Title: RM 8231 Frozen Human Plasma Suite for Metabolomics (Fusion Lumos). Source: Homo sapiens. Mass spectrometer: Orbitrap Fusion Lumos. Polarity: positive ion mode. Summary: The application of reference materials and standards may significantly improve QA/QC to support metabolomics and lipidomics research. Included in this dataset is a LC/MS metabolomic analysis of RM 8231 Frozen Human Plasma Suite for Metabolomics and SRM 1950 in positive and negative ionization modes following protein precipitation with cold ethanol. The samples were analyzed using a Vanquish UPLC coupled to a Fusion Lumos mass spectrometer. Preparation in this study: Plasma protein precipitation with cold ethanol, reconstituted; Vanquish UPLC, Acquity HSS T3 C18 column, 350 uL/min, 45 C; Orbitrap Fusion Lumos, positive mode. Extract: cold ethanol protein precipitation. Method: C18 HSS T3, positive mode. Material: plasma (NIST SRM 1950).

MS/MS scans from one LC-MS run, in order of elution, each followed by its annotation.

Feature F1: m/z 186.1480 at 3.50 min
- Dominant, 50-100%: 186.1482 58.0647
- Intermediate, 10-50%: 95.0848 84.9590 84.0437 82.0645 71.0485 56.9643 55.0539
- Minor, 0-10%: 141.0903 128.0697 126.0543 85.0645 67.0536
Ion C10H20NO2+, likely [M+H]+ of C10H19NO2; structure open.
Fragment ions: 55.0539 = C4H7+ | 58.0647 = C3H8N+ | 67.0536 = C5H7+ | 71.0485 = C4H7O+ | 82.0645 = C5H8N+ | 84.0437 = C4H6NO+ | 85.0645 = C5H9O+ | 95.0848 = C7H11+ | 128.0697 = C6H10NO2+ | 141.0903 = C8H13O2+ | 186.1482 = C10H20NO2+ precursor

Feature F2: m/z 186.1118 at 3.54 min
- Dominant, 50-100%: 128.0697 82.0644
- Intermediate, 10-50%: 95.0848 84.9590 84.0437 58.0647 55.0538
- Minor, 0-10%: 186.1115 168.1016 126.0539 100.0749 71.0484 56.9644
Ion formula C9H16NO3+; adduct and structure open.
Fragment ions: 55.0538 = C4H7+ | 58.0647 = C3H8N+ | 82.0644 = C5H8N+ | 84.0437 = C4H6NO+ | 95.0848 = C7H11+ | 126.0539 = C6H8NO2+ | 128.0697 = C6H10NO2+ | 186.1115 = C9H16NO3+ precursor

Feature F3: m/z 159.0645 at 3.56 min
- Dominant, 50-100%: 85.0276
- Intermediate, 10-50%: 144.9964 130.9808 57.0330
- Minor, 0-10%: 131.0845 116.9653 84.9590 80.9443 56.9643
Ion C7H11O4+, likely [M+H]+ of C7H10O4; structure open.
Fragment ions: 57.0330 = C3H5O+ | 85.0276 = C4H5O2+

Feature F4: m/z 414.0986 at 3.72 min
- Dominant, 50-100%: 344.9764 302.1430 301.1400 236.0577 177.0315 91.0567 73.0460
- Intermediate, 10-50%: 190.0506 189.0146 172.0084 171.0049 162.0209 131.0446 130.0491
Not annotated.

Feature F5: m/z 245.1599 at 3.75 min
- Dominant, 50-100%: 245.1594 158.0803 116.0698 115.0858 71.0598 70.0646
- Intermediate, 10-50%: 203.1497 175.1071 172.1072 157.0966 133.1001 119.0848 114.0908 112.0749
Ion C10H21N4O3+, likely [M+H]+ of C10H20N4O3; structure open. Likely class: Carboxylic acids and derivatives.
Structure candidates for C10H20N4O3 [M+H]+, most likely first: 0.21 CN=C(NC)NCCCC(NC(C)=O)C(=O)O (in silico) | 0.79 something else
Fragment ions: 70.0646 = C4H8N+ | 71.0598 = C3H7N2+ | 112.0749 = C6H10NO+ | 114.0908 = C6H12NO+ | 115.0858 = C5H11N2O+ | 116.0698 = C5H10NO2+ | 157.0966 = C7H13N2O2+ | 158.0803 = C7H12NO3+ | 172.1072 = C7H14N3O2+ | 175.1071 = C7H15N2O3+ | 203.1497 = C8H19N4O2+ | 245.1594 = C10H21N4O3+ precursor
